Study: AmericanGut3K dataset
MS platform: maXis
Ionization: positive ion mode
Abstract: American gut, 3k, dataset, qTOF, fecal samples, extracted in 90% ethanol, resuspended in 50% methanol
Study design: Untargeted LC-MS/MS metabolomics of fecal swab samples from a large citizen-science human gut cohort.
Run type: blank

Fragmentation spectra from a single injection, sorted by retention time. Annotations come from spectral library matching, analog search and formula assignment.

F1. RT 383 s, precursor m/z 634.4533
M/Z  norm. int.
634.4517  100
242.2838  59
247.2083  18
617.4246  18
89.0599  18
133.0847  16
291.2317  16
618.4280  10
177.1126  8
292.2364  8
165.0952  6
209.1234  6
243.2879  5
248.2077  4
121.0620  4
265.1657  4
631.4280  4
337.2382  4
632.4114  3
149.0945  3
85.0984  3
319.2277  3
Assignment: The ion is C33H64NO10+.
Peak assignments: 89.0599 C4H9O2+; 133.0847 C6H13O3+; 177.1126 C8H17O4+; 242.2838 C16H36N+; 265.1657 C12H25O6+; 291.2317 C19H31O2+; 319.2277 C20H31O3+; 337.2382 C20H33O4+; 617.4246 C33H61O10+ (NH3 lost); 634.4517 precursor

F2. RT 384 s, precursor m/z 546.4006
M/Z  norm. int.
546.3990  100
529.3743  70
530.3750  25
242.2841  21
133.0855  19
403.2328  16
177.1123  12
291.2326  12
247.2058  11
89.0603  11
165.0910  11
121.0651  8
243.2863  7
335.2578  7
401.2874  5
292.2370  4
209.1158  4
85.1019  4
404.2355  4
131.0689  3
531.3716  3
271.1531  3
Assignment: The ion is C29H56NO8+. Likely class: Benzene and substituted derivatives.
Peak assignments: 85.1019 C6H13+; 121.0651 C8H9O+; 165.0910 C10H13O2+; 209.1158 C12H17O3+; 242.2841 C16H36N+; 247.2058 C17H27O+; 271.1531 C14H23O5+; 291.2326 C19H31O2+; 401.2874 C22H41O6+; 403.2328 C20H35O8+; 529.3743 C29H53O8+ (NH3 lost); 546.3990 precursor

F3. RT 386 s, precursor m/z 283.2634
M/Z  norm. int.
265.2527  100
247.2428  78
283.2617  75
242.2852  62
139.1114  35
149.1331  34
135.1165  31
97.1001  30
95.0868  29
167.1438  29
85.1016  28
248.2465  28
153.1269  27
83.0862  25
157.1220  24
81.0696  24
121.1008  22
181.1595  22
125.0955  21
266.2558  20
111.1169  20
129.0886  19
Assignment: The ion is C18H35O2+.
Peak assignments: 81.0696 C6H9+; 83.0862 C6H11+; 85.1016 C6H13+; 97.1001 C7H13+; 111.1169 C8H15+; 121.1008 C9H13+; 125.0955 C8H13O+; 135.1165 C10H15+; 139.1114 C9H15O+; 149.1331 C11H17+; 153.1269 C10H17O+; 157.1220 C9H17O2+; 181.1595 C12H21O+; 247.2428 C18H31+ (2 H2O lost); 265.2527 C18H33O+ (H2O lost); 283.2617 precursor

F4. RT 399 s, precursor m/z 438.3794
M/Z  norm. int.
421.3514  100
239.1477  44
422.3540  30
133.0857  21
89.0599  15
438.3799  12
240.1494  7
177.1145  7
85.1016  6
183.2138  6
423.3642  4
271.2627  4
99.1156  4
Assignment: C23H52NO6+; most likely C23H48O6 as [M+NH4]+. No structure assigned. Likely class: Organooxygen compounds.
Peak assignments: 85.1016 C6H13+; 239.1477 C10H23O6+; 421.3514 C23H49O6+ (NH3 lost); 438.3799 precursor
Ranked candidates for C23H48O6 [M+NH4]+: 2-[2-[2-[2-(2-tridecoxyethoxy)ethoxy]ethoxy]ethoxy]ethanol, CCCCCCCCCCCCCOCCOCCOCCOCCOCCO (37%); CCCCCCCCCCC(C)COCCOCCOCCOCCOCCO (in silico) (3%); none of these (60%)

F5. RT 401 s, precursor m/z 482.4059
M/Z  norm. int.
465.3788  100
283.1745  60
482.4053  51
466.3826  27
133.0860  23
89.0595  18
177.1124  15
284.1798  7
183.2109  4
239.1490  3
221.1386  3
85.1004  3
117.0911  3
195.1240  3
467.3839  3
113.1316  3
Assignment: C25H56NO7+; most likely C25H52O7 as [M+NH4]+. No structure assigned. Likely class: Organooxygen compounds.
Peak assignments: 183.2109 C13H27+; 283.1745 C12H27O7+; 465.3788 C25H53O7+ (NH3 lost); 482.4053 precursor
Ranked candidates for C25H52O7 [M+NH4]+: CCCCCCCCCCCCCOCCOCCOCCOCCOCCOCCO (33%); CC(C)CCCCCCCCCCOCCOCCOCCOCCOCCOCCO (15%); none of these (52%)

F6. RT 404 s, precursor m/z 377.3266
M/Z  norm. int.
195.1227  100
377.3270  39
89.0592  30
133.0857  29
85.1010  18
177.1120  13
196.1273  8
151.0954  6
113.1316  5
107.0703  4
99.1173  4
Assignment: C21H45O5+; most likely C21H44O5 as [M+H]+. No structure assigned.
Peak assignments: 85.1010 C6H13+; 99.1173 C7H15+; 107.0703 C4H11O3+; 113.1316 C8H17+; 151.0954 C6H15O4+; 195.1227 C8H19O5+; 377.3270 precursor
Ranked candidates for C21H44O5 [M+H]+: 2-[2-[2-(2-tridecoxyethoxy)ethoxy]ethoxy]ethanol, CCCCCCCCCCCCCOCCOCCOCCOCCO (43%); 2-[2-[2-[2-(11-methyldodecoxy)ethoxy]ethoxy]ethoxy]ethanol, CC(C)CCCCCCCCCCOCCOCCOCCOCCO (5%); none of these (52%)

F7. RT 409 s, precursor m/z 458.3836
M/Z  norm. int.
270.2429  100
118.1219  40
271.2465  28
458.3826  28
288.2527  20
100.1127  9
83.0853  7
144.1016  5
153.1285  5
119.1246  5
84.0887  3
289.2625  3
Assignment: C26H52NO5+; most likely C26H51NO5 as [M+H]+. No structure assigned. Likely class: Fatty Acyls.
Peak assignments: 83.0853 C6H11+; 100.1127 C6H14N+; 118.1219 C6H16NO+; 144.1016 C7H14NO2+; 270.2429 C16H32NO2+; 288.2527 C16H34NO3+; 458.3826 precursor

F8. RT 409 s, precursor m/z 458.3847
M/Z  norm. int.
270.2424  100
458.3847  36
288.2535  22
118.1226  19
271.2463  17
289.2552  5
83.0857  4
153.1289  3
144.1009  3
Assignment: C26H52NO5+; most likely C26H51NO5 as [M+H]+. No structure assigned. Likely class: Fatty Acyls.
Peak assignments: 83.0857 C6H11+; 118.1226 C6H16NO+; 270.2424 C16H32NO2+; 288.2535 C16H34NO3+; 458.3847 precursor

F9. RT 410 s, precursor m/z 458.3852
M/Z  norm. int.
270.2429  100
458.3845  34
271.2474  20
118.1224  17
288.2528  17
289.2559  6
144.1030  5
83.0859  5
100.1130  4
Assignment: C26H52NO5+; most likely C26H51NO5 as [M+H]+. No structure assigned. Likely class: Fatty Acyls.
Peak assignments: 83.0859 C6H11+; 118.1224 C6H16NO+; 270.2429 C16H32NO2+; 288.2528 C16H34NO3+; 458.3845 precursor

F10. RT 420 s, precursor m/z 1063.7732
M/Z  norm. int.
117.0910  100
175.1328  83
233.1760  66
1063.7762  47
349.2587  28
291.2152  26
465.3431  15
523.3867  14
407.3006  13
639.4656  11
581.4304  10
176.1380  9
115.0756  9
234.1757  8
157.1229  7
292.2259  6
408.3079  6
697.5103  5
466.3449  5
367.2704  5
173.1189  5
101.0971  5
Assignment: C54H111O19+; most likely C54H110O19 as [M+H]+. No structure assigned. Likely class: Organooxygen compounds.
Peak assignments: 115.0756 C6H11O2+; 117.0910 C6H13O2+; 157.1229 C9H17O2+; 175.1328 C9H19O3+; 291.2152 C15H31O5+; 349.2587 C18H37O6+; 367.2704 C18H39O7+; 407.3006 C21H43O7+; 465.3431 C24H49O8+; 639.4656 C33H67O11+; 697.5103 C36H73O12+; 1063.7762 precursor
Ranked candidates for C54H110O19 [M+H]+: CC(O)COC(C)COC(C)COC(C)COC(C)COC(C)COC(C)COC(C)COC(C)COC(C)COC(C)COC(C)COC(C)COC(C)COC(C)COC(C)COC(C)COC(C)CO (24%); none of these (76%)

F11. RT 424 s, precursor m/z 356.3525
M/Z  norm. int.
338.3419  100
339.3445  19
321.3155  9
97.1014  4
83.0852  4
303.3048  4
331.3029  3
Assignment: Level 3: related to SPB 18:0;O, with +C4H6O (+70.0419 Da). 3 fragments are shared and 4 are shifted. Likely C22H45NO2, observed as [M+H]+. The link is tentative.
Peak assignments: 83.0852 C6H11+; 97.1014 C7H13+; 338.3419 C22H44NO+ (H2O lost)

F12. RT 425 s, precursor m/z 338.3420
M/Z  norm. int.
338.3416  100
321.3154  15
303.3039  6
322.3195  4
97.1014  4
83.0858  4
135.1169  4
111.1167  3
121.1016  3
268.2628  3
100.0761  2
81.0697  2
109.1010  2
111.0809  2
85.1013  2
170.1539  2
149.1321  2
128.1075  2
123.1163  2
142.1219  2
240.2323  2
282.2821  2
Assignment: FA 22:1 amide, C22H43NO, [M+H]+ (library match). The chain is known only by its carbons and double bonds. Belongs to fatty acid amide. Co-elutes with F11, which gives this ion as a fragment: possibly formed in the source.
Peak assignments: 81.0697 C6H9+; 83.0858 C6H11+; 85.1013 C6H13+; 97.1014 C7H13+; 100.0761 C5H10NO+; 109.1010 C8H13+; 111.0809 C7H11O+; 111.1167 C8H15+; 121.1016 C9H13+; 123.1163 C9H15+; 128.1075 C7H14NO+; 135.1169 C10H15+; 142.1219 C8H16NO+; 149.1321 C11H17+; 170.1539 C10H20NO+; 240.2323 C15H30NO+ (C7H14 lost); 268.2628 C17H34NO+ (C5H10 lost); 303.3039 C22H39+ (H2O + NH3 lost); 321.3154 C22H41O+ (NH3 lost); 338.3416 precursor

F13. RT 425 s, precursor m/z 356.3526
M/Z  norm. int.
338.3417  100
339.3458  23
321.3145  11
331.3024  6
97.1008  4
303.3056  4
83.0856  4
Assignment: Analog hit: SPB 18:0;O | [M+H]+ | delta +70.0419 | +C4H6O. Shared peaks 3, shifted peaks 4. So [M+H]+ of C22H45NO2. Treat the relationship as a lead only.
Peak assignments: 83.0856 C6H11+; 97.1008 C7H13+; 338.3417 C22H44NO+ (H2O lost)

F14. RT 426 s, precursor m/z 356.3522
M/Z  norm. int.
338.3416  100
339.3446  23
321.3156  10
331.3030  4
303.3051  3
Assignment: C22H46NO2+; most likely C22H45NO2 as [M+H]+. No structure assigned. Likely class: Fatty Acyls.
Peak assignments: 321.3156 C22H41O+ (H2O + NH3 lost); 338.3416 C22H44NO+ (H2O lost)

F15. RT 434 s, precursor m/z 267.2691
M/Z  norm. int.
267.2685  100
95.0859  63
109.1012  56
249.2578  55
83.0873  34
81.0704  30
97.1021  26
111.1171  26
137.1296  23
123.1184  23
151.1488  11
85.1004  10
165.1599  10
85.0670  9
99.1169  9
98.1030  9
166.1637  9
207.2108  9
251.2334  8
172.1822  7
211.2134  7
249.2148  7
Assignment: The ion is C18H35O+.
Peak assignments: 81.0704 C6H9+; 85.1004 C6H13+; 95.0859 C7H11+; 99.1169 C7H15+; 109.1012 C8H13+; 111.1171 C8H15+; 151.1488 C11H19+; 207.2108 C15H27+ (C3H8O lost); 249.2578 C18H33+ (H2O lost); 267.2685 precursor

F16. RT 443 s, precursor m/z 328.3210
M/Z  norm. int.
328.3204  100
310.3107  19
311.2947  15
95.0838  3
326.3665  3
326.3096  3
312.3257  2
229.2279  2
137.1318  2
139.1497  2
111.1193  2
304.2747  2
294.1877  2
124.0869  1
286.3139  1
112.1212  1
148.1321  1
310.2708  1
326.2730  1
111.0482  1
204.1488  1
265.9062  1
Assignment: The ion is C20H42NO2+.
Peak assignments: 137.1318 C10H17+; 148.1321 C7H18NO2+; 310.3107 C20H40NO+ (H2O lost); 311.2947 C20H39O2+ (NH3 lost); 328.3204 precursor

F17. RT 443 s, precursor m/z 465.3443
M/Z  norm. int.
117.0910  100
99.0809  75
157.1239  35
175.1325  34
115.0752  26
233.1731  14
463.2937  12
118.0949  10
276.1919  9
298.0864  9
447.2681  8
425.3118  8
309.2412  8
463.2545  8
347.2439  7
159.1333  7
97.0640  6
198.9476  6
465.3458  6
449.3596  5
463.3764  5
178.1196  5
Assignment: The ion is C24H49O8+.
Peak assignments: 97.0640 C6H9O+; 99.0809 C6H11O+; 115.0752 C6H11O2+; 117.0910 C6H13O2+; 175.1325 C9H19O3+; 233.1731 C12H25O4+; 347.2439 C18H35O6+; 425.3118 C21H45O8+ (C3H4 lost); 465.3458 precursor
Ranked candidates: PPG (8), CC(O)COC(C)COC(C)COC(C)COC(C)COC(C)COC(C)COC(C)CO as [M+H-H2O]+ (16%); 1,5,9,13,17,21,25,29-octaoxacyclodotriacontane, C1COCCCOCCCOCCCOCCCOCCCOCCCOCCCOC1 as [M+H]+ (4%); none of these (80%)

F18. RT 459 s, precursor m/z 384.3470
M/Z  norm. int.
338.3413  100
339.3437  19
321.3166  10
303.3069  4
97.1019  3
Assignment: C23H46NO3+; most likely C23H45NO3 as [M+H]+. No structure assigned.
Peak assignments: 321.3166 C22H41O+ (CH5NO2 lost); 338.3413 C22H44NO+ (CH2O2 lost)
Ranked candidates for C23H45NO3 [M+H]+: 23-amino-23-oxotricosanoic acid, NC(=O)CCCCCCCCCCCCCCCCCCCCCC(=O)O (9%); 2-amino-8-oxotricosanoic acid, CCCCCCCCCCCCCCCC(=O)CCCCCC(N)C(=O)O (5%); none of these (86%)

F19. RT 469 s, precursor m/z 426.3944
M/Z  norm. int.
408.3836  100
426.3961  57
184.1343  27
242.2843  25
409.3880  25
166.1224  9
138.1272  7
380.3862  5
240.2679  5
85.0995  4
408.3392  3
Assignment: C26H52NO3+; most likely C26H51NO3 as [M+H]+. No structure assigned. Likely class: Fatty Acyls.
Peak assignments: 138.1272 C9H16N+; 166.1224 C10H16NO+; 240.2679 C16H34N+; 242.2843 C16H36N+; 380.3862 C25H50NO+ (CH2O2 lost); 408.3836 C26H50NO2+ (H2O lost); 426.3961 precursor
Ranked candidates for C26H51NO3 [M+H]+: CCCCCCCCCCCCCCCCNC(=O)CCCCCCCCC(=O)O (in silico) (18%); none of these (82%)

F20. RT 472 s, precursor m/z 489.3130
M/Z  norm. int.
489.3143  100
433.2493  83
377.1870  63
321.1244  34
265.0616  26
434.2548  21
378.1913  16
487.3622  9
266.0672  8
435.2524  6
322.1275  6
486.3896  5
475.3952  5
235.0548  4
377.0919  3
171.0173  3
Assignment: C29H46O4P+; most likely C29H45O4P as [M+H]+. No structure assigned. Likely class: Organic phosphoric acids and derivatives.
Peak assignments: 265.0616 C13H14O4P+; 321.1244 C17H22O4P+; 377.1870 C21H30O4P+; 433.2493 C25H38O4P+ (C4H8 lost); 489.3143 precursor
Ranked candidates for C29H45O4P [M+H]+: bis(2,4-ditert-butylphenyl) methyl phosphate, COP(=O)(Oc1ccc(C(C)(C)C)cc1C(C)(C)C)Oc1ccc(C(C)(C)C)cc1C(C)(C)C (30%); Cc1cc(C(C)(C)C)c(OP(=O)(O)Oc2ccc(C(C)(C)C)cc2C(C)(C)C)c(C(C)(C)C)c1 (in silico) (8%); none of these (62%)

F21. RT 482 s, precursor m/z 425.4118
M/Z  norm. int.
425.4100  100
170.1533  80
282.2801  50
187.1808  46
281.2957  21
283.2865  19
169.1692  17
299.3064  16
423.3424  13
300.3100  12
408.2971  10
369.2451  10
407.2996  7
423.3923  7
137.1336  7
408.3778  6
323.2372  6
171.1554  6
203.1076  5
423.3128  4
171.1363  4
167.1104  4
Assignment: C26H53N2O2+; most likely C26H52N2O2 as [M+H]+. No structure assigned.
Peak assignments: 169.1692 C10H21N2+; 170.1533 C10H20NO+; 187.1808 C10H23N2O+; 281.2957 C18H37N2+; 282.2801 C18H36NO+; 299.3064 C18H39N2O+; 425.4100 precursor
Ranked candidates for C26H52N2O2 [M+H]+: CCCCCCCCCCCCCCCC(=O)NCCNC(=O)CCCCCCC (in silico) (20%); none of these (80%)

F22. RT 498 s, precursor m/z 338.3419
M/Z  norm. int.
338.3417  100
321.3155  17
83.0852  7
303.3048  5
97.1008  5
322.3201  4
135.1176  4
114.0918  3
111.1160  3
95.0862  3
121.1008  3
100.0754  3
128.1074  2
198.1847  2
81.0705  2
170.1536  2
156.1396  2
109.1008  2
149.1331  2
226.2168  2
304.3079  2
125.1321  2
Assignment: FA 22:1 amide, C22H43NO, [M+H]+ (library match).
Peak assignments: 81.0705 C6H9+; 83.0852 C6H11+; 95.0862 C7H11+; 97.1008 C7H13+; 100.0754 C5H10NO+; 109.1008 C8H13+; 111.1160 C8H15+; 114.0918 C6H12NO+; 121.1008 C9H13+; 125.1321 C9H17+; 128.1074 C7H14NO+; 135.1176 C10H15+; 149.1331 C11H17+; 170.1536 C10H20NO+; 198.1847 C12H24NO+; 226.2168 C14H28NO+; 303.3048 C22H39+ (H2O + NH3 lost); 321.3155 C22H41O+ (NH3 lost); 338.3417 precursor

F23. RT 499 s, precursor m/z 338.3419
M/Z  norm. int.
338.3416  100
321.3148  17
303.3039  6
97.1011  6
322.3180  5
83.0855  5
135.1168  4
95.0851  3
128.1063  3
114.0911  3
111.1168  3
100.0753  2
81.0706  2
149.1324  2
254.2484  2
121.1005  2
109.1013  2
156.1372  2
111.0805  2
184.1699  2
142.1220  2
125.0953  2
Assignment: [M+H]+ of FA 22:1 amide, C22H43NO; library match, given at the level the spectrum supports.
Peak assignments: 81.0706 C6H9+; 83.0855 C6H11+; 95.0851 C7H11+; 97.1011 C7H13+; 100.0753 C5H10NO+; 109.1013 C8H13+; 111.0805 C7H11O+; 111.1168 C8H15+; 114.0911 C6H12NO+; 121.1005 C9H13+; 125.0953 C8H13O+; 128.1063 C7H14NO+; 135.1168 C10H15+; 142.1220 C8H16NO+; 149.1324 C11H17+; 156.1372 C9H18NO+; 184.1699 C11H22NO+; 254.2484 C16H32NO+ (C6H12 lost); 303.3039 C22H39+ (H2O + NH3 lost); 321.3148 C22H41O+ (NH3 lost); 338.3416 precursor

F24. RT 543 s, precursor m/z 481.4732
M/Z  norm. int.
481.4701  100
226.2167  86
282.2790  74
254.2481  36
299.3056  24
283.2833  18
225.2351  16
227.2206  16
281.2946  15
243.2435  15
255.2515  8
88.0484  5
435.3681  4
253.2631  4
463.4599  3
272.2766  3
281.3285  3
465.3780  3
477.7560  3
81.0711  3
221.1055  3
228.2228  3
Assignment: C30H61N2O2+; most likely C30H60N2O2 as [M+H]+. No structure assigned.
Peak assignments: 226.2167 C14H28NO+; 243.2435 C14H31N2O+; 253.2631 C16H33N2+; 254.2481 C16H32NO+; 281.2946 C18H37N2+; 282.2790 C18H36NO+; 299.3056 C18H39N2O+; 463.4599 C30H59N2O+ (H2O lost); 481.4701 precursor
Ranked candidates for C30H60N2O2 [M+H]+: CCCCCCCCCCCCCCCC(=O)NCCNC(=O)CCCCCCCCCCC (in silico) (18%); none of these (82%)

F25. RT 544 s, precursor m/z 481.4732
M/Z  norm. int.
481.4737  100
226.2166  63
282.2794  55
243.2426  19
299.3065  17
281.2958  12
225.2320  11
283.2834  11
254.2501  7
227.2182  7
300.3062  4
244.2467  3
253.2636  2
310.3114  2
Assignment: C30H61N2O2+; most likely C30H60N2O2 as [M+H]+. No structure assigned.
Peak assignments: 225.2320 C14H29N2+; 226.2166 C14H28NO+; 243.2426 C14H31N2O+; 281.2958 C18H37N2+; 282.2794 C18H36NO+; 299.3065 C18H39N2O+; 481.4737 precursor
Ranked candidates for C30H60N2O2 [M+H]+: CCCCCCCCCCCCCCCC(=O)NCCNC(=O)CCCCCCCCCCC (in silico) (18%); none of these (82%)

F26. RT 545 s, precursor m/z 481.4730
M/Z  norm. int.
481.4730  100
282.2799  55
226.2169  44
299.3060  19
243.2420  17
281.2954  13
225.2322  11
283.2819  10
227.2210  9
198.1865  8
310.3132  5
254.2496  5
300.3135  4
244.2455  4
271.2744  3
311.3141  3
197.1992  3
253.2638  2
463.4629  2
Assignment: C30H61N2O2+; most likely C30H60N2O2 as [M+H]+. No structure assigned.
Peak assignments: 225.2322 C14H29N2+; 226.2169 C14H28NO+; 243.2420 C14H31N2O+; 271.2744 C16H35N2O+; 281.2954 C18H37N2+; 282.2799 C18H36NO+; 299.3060 C18H39N2O+; 481.4730 precursor
Ranked candidates for C30H60N2O2 [M+H]+: CCCCCCCCCCCCCCCC(=O)NCCNC(=O)CCCCCCCCCCC (in silico) (18%); none of these (82%)

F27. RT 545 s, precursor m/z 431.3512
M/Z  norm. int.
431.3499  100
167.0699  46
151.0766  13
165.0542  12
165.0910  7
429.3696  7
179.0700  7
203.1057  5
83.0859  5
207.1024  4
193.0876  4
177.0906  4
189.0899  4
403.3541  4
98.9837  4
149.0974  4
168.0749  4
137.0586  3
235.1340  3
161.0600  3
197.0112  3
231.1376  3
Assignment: Best ion formula, uncertain: C28H47O3+.
Peak assignments: 83.0859 C6H11+; 137.0586 C8H9O2+; 161.0600 C10H9O2+; 165.0542 C9H9O3+; 165.0910 C10H13O2+; 167.0699 C9H11O3+; 177.0906 C11H13O2+; 179.0700 C10H11O3+; 189.0899 C12H13O2+; 203.1057 C13H15O2+; 207.1024 C12H15O3+; 231.1376 C15H19O2+; 403.3541 C27H47O2+ (CO lost); 431.3499 precursor
